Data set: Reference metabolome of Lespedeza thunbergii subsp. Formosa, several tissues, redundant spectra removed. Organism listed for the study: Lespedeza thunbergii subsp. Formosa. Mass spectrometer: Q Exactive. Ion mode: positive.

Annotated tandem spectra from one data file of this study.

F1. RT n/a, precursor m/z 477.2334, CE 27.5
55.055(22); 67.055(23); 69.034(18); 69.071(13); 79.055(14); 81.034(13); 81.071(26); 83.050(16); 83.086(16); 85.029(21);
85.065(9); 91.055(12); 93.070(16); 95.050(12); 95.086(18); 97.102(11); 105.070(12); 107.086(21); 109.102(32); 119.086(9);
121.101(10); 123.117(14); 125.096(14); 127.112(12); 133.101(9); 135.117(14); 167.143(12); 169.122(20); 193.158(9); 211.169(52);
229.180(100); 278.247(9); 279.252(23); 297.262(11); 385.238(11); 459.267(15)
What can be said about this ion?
Likely formula C22H36O11 ([M+H]+, ion C22H37O11+). Confidence 0.93.

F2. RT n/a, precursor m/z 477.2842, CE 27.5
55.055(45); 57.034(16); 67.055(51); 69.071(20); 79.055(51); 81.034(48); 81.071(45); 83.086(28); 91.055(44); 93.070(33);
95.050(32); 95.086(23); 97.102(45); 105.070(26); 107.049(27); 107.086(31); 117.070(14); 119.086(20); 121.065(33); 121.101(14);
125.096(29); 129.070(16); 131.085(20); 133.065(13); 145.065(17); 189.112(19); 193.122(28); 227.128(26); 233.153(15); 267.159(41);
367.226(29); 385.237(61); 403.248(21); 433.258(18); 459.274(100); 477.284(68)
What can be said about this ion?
Composition C27H41O7+; not identified further. Confidence 0.95.

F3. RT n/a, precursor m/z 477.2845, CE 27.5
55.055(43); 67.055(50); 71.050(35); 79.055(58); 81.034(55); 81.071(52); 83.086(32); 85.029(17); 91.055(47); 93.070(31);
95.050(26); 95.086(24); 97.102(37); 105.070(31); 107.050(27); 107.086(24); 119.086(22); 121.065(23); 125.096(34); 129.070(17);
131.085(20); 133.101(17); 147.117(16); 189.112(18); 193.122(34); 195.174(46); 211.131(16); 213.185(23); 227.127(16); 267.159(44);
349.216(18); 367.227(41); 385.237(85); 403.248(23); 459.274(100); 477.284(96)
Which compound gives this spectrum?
Composition C27H41O7+; not identified further. Confidence 0.95.

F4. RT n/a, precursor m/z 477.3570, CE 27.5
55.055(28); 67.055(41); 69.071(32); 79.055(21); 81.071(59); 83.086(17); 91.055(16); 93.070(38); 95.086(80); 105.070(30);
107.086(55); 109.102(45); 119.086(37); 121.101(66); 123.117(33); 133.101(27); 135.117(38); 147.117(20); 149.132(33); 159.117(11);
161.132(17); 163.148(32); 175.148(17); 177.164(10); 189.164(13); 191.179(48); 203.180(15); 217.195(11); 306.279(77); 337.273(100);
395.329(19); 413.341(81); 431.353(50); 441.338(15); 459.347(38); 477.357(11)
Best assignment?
Composition C29H49O5+; not identified further. Confidence 0.99.

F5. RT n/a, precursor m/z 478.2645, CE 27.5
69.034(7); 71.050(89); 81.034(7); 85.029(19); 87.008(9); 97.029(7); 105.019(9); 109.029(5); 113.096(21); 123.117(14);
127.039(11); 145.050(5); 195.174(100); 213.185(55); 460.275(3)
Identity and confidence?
Likely formula C22H36O10 ([M+NH4]+, ion C22H40NO10+). Class: Prenol lipids. Confidence 0.97.

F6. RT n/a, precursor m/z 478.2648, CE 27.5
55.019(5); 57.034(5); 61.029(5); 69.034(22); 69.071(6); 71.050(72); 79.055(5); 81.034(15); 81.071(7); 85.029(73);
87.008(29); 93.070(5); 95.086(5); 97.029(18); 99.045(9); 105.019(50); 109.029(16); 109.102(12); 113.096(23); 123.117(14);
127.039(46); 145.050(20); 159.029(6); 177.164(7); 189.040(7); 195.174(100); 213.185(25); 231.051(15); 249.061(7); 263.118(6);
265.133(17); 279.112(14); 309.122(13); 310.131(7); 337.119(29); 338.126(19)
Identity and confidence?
Likely formula C22H36O10 ([M+NH4]+, ion C22H40NO10+). Confidence 0.96.

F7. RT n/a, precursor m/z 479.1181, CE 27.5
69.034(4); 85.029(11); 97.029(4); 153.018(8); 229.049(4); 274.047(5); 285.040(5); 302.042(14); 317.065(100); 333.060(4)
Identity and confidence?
Putatively Isorhamnetin-3-O-glucoside (C22H22O12, [M+H]+): COc1cc(-c2oc3cc(O)cc(O)c3c(=O)c2OC2OC(CO)C(O)C(O)C2O)ccc1O Regioisomers cannot be ruled out by MS2.

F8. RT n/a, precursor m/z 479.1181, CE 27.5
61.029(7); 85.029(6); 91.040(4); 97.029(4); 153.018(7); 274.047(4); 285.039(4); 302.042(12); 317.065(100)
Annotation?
Putatively Isorhamnetin-3-O-glucoside (C22H22O12, [M+H]+): COc1cc(-c2oc3cc(O)cc(O)c3c(=O)c2OC2OC(CO)C(O)C(O)C2O)ccc1O A positional isomer or stereoisomer could give the same spectrum.

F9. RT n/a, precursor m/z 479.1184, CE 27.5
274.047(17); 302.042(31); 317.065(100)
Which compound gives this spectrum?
Composition C22H23O12+; not identified further. Confidence 1.00.

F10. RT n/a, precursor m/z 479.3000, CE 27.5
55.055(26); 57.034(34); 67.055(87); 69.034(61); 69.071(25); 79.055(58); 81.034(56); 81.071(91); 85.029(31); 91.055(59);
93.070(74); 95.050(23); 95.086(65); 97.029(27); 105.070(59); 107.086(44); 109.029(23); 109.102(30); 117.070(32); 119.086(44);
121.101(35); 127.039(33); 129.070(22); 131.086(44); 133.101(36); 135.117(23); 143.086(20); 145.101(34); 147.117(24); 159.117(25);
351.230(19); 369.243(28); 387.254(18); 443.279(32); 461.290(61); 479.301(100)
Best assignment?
Composition C27H43O7+; not identified further. Confidence 0.93.

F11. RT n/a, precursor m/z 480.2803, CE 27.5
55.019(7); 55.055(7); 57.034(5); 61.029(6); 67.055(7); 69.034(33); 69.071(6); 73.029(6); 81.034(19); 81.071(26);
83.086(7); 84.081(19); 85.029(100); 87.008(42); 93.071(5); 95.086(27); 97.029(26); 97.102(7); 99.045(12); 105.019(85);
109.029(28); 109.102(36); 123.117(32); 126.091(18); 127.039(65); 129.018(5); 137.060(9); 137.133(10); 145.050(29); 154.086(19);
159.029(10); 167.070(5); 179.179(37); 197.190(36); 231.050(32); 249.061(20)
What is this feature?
Likely formula C22H38O10 ([M+NH4]+, ion C22H42NO10+). Confidence 0.96.

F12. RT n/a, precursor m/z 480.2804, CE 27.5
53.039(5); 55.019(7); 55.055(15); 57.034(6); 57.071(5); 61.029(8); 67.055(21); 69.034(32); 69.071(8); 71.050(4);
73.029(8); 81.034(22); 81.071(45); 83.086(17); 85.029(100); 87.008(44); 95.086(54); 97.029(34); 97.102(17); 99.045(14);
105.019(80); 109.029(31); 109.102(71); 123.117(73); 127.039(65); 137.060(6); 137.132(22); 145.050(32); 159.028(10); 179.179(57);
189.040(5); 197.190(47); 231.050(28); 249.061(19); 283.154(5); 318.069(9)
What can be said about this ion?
Likely formula C22H38O10 ([M+NH4]+, ion C22H42NO10+). Confidence 0.97.

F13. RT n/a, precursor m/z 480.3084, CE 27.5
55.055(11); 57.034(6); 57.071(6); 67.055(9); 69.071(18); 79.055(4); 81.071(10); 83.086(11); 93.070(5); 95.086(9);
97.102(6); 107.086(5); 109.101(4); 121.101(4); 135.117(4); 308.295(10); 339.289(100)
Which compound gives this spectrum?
Fragments are those of a lysophosphatidylethanolamine. Mass fits LPE 18:1, C23H46NO7P, as [M+H]+.

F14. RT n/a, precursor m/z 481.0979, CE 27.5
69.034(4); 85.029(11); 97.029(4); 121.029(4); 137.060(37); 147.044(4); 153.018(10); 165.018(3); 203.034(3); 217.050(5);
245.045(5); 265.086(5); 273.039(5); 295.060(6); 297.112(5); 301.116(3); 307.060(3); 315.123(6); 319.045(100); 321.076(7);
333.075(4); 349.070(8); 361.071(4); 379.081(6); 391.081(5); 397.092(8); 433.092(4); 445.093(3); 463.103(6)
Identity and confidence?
[M+H]+ of C21H20O13: Myricetin-3-O-galactoside, O=c1c(OC2OC(CO)C(O)C(O)C2O)c(-c2cc(O)c(O)c(O)c2)oc2cc(O)cc(O)c12, or an isomer much like it. Confidence 0.95.
Structure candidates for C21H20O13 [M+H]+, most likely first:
  0.48 Myricetin-3-O-galactoside, O=c1c(OC2OC(CO)C(O)C(O)C2O)c(-c2cc(O)c(O)c(O)c2)oc2cc(O)cc(O)c12
  0.52 not listed

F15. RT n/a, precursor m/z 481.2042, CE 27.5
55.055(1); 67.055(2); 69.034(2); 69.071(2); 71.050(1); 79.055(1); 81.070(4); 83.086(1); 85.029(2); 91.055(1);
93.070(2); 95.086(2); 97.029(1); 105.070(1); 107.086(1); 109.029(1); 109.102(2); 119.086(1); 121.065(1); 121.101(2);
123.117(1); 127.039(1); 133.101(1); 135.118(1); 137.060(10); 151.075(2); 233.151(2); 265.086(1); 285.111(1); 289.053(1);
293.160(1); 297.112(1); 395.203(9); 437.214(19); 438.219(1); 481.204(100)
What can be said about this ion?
Likely formula C22H34O10 ([M+Na]+, ion C22H34NaO10+). Confidence 0.96.

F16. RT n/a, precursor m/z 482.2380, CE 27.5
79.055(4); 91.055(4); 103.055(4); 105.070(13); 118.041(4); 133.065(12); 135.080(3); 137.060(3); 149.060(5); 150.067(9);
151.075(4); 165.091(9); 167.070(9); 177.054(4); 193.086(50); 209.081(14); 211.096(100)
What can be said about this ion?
Level 3: related to the [M+NH4]+ ion of 2-(4-Allyl-2,6-dimethoxyphenoxy)-1-(3,4,5-trimethoxyphenyl)-1-propanol, C=CCc1cc(OC)c(OC(C)C(O)c2cc(OC)c(OC)c(OC)c2)c(OC)c1, with +CH2O2 (+46.0055 Da). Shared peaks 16, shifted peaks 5. That gives C24H32O9 ([M+NH4]+). The scaffold is a hypothesis.

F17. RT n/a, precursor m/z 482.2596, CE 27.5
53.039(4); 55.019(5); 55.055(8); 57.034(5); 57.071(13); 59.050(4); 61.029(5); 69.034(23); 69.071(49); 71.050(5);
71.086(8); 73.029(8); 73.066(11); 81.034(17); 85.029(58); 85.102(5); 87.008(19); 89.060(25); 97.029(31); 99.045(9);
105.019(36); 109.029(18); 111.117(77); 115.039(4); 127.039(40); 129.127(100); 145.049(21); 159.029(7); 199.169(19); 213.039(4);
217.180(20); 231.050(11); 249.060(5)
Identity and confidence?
Likely formula C21H36O11 ([M+NH4]+, ion C21H40NO11+). Class: Fatty Acyls. Confidence 0.98.

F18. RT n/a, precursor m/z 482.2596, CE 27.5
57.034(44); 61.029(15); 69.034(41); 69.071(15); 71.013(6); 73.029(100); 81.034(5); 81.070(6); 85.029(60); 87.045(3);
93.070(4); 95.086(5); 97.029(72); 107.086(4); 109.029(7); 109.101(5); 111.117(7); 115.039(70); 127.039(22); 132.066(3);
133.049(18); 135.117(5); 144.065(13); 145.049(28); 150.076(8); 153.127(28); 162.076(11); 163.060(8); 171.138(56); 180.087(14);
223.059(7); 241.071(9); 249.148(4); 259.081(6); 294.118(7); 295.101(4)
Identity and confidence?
Likely formula C21H36O11 ([M+NH4]+, ion C21H40NO11+). Confidence 0.98.
